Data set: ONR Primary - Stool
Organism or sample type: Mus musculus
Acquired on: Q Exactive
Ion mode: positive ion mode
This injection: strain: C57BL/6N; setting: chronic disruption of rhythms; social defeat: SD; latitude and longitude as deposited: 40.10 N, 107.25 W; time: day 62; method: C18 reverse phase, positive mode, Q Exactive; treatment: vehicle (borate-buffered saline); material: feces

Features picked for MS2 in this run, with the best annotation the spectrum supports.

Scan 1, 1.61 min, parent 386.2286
(95.061 66) [C5H7N2+]
(110.072 399) [C5H8N3+]
(156.077 280) [C6H10N3O2+]
(164.143 70)
(179.160 75)
(290.156 84)
(340.225 160) [C17H30N3O4+ (CH2O2 lost)]
(386.228 1000) [C18H32N3O6+ (precursor)]
Ion formula probably C18H32N3O6+. Class: Carboxylic acids and derivatives.

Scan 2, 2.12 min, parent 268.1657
(69.070 256) [C5H9+ (C8H13N3O3 lost)]
(84.081 85) [C5H10N+ (C8H12N2O3 lost)]
(90.055 117) [C3H8NO2+ (C10H14N2O lost)]
(110.072 70) [C5H8N3+ (C8H14O3 lost)]
(132.077 838) [C4H10N3O2+ (C9H12O lost)]
(140.049 66) [C10H6N+ (C3H16N2O3 lost)]
(151.845 59)
(185.237 67)
(268.166 1000) [C13H22N3O3+ (precursor)]
Formula only (level 4): C13H21N3O3, [M+H]+.

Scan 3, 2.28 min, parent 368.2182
(70.066 41) [C4H8N+]
(84.081 346) [C5H10N+]
(86.097 57) [C5H12N+]
(94.021 40)
(95.061 34) [C5H7N2+]
(99.063 34)
(130.086 56) [C6H12NO2+]
(193.134 58) [C11H17N2O+ (C7H13NO4 lost)]
(239.139 176) [C12H19N2O3+ (C6H11NO2 lost)]
(239.905 35)
(282.153 65)
(305.185 209) [C17H25N2O3+ (CH5NO2 lost)]
(307.301 38)
(322.212 44) [C17H28N3O3+ (CH2O2 lost)]
(323.198 67) [C17H27N2O4+ (CH3NO lost)]
(368.219 1000) [C18H30N3O5+ (precursor)]
Level 4: C18H29N3O5 | [M+H]+.

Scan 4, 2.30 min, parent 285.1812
(55.055 15) [C4H7+]
(84.081 20) [C5H10N+]
(86.900 14)
(101.060 188) [C5H9O2+ (C9H16N2O2 lost)]
(103.884 19)
(108.081 26) [C7H10N+ (C7H15NO4 lost)]
(122.096 19) [C8H12N+ (C6H13NO4 lost)]
(128.070 20) [C6H10NO2+ (C8H15NO2 lost)]
(150.091 29) [C9H12NO+ (C5H13NO3 lost)]
(168.102 131) [C9H14NO2+ (C5H11NO2 lost)]
(267.173 19)
(285.181 1000) [C14H25N2O4+ (precursor)]
Ion formula probably C14H25N2O4+.
Candidates for C14H24N2O4 [M+H]+, with the chance of each: O=C(O)CCCCN=CCCC=NCCCCC(=O)O (in silico) 0.13; other 0.87

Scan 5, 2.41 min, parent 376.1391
(84.081 88) [C5H10N+]
(86.097 49) [C5H12N+]
(223.075 52) [C15H11O2+ (C4H11NO5 lost)]
(229.087 52) [C14H13O3+ (C5H9NO4 lost)]
(235.076 60) [C16H11O2+ (C3H11NO5 lost)]
(253.086 212) [C16H13O3+ (C3H9NO4 lost)]
(255.101 341) [C16H15O3+ (C3H7NO4 lost)]
(263.070 54) [C17H11O3+ (C2H11NO4 lost)]
(263.171 60)
(271.097 91) [C16H15O4+ (C3H7NO3 lost)]
(282.188 53)
(295.096 1000) [C18H15O4+ (CH7NO3 lost)]
(297.113 94) [C18H17O4+ (CH5NO3 lost)]
(312.122 368) [C18H18NO4+ (CH2O2 + H2O lost)]
(313.105 383)
(318.853 52)
(323.091 80) [C19H15O5+ (2 H2O + NH3 lost)]
(330.133 524) [C18H20NO5+ (CH2O2 lost)]
(358.193 53)
(359.113 325) [C19H19O7+ (NH3 lost)]
(376.144 224) [C19H22NO7+ (precursor)]
The ion is C19H22NO7+.
